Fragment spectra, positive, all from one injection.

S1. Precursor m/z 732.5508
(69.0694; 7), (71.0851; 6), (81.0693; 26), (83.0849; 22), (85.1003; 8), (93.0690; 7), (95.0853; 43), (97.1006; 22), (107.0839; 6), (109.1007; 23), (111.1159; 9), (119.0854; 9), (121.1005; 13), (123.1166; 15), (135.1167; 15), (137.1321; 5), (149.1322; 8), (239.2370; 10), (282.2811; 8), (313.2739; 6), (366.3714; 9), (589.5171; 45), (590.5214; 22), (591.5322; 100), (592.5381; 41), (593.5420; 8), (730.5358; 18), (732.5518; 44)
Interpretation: Fragments are those of a phosphatidylethanolamine. Mass fits PE 35:1, C40H78NO8P, as [M+H]+. Observed at 19.2 min.

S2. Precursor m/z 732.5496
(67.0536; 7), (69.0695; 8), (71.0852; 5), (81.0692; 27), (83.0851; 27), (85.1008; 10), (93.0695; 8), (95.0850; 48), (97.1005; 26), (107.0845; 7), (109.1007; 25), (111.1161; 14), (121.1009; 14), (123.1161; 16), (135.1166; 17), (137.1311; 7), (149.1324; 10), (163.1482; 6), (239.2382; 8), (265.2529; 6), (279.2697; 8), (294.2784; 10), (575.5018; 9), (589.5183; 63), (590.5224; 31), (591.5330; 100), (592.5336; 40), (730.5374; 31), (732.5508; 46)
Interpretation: Lipid: PE 35:1 (C40H78NO8P, [M+H]+). Only the total of carbons and double bonds is known. Observed at 18.4 min.

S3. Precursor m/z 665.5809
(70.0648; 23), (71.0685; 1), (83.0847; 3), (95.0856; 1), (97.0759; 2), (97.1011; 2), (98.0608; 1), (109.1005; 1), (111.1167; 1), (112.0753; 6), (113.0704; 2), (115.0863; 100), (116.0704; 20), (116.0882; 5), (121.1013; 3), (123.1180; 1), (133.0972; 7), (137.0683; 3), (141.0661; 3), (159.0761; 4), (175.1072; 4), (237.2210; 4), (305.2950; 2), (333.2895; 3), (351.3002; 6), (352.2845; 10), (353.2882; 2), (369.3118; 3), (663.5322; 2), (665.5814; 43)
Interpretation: Likely formula C40H76N2O5 ([M+H]+, ion C40H77N2O5+). Likely class: Carboxylic acids and derivatives. (p = 0.97). Observed at 20.6 min.
Ranked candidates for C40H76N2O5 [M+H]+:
CCCCCCCCCCCCCC(CC(=O)NC(CCCN)C(=O)O)OC(=O)CCCCCCCCCC1CC1CCCCCC, p=0.47
CCCCCCCCCC=CCCCCCCCC(=O)OC(CCCCCCCC)CCCCCCC(=O)NC(CCCN)C(=O)O, p=0.12
CCCCCCC=CCCCCCCCC(=O)OC(CCCCCCCCCC)CCCCCCCC(=O)NC(CCCN)C(=O)O, p=0.03
not listed, p=0.38

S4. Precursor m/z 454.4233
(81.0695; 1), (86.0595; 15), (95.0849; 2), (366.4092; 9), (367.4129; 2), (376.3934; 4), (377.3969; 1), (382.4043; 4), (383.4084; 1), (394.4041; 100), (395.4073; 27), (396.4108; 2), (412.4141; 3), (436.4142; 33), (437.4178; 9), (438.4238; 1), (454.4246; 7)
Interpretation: Likely formula C28H55NO3 ([M+H]+, ion C28H56NO3+). (p = 0.89). Observed at 19.5 min.
Ranked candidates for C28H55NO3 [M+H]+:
CCCCCCCCCCCCCCCCCCCCCCCC(=O)C(CO)NC(C)=O (in silico), p=0.12
not listed, p=0.88

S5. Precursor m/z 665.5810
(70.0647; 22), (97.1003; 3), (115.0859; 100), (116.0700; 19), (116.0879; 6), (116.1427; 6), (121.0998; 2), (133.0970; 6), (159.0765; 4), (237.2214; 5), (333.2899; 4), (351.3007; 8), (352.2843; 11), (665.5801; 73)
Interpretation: The ion is C40H77N2O5+. Likely class: Carboxylic acids and derivatives. (p = 0.98). Observed at 19.3 min.

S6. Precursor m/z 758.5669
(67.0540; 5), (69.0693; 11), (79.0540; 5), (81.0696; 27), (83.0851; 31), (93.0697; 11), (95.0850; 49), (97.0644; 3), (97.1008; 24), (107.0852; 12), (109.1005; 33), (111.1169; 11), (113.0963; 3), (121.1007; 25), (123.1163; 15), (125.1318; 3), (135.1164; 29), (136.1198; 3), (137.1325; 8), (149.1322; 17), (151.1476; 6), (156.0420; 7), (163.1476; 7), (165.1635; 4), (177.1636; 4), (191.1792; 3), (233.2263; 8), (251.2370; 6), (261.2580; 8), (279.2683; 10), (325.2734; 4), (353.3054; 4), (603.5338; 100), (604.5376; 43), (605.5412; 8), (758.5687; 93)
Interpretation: Best ion formula, uncertain: C42H81NO8P+. Observed at 18.2 min.

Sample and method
Organism or sample type: Burkholderia cenocepacia
MS platform: impact II
Sample metadata: extract: ethyl acetate; medium: M9 minimal medium; method: positive mode, impact II; strain: K56-2; genotype: hmgA mutant (pyomelanin-producing)
Study: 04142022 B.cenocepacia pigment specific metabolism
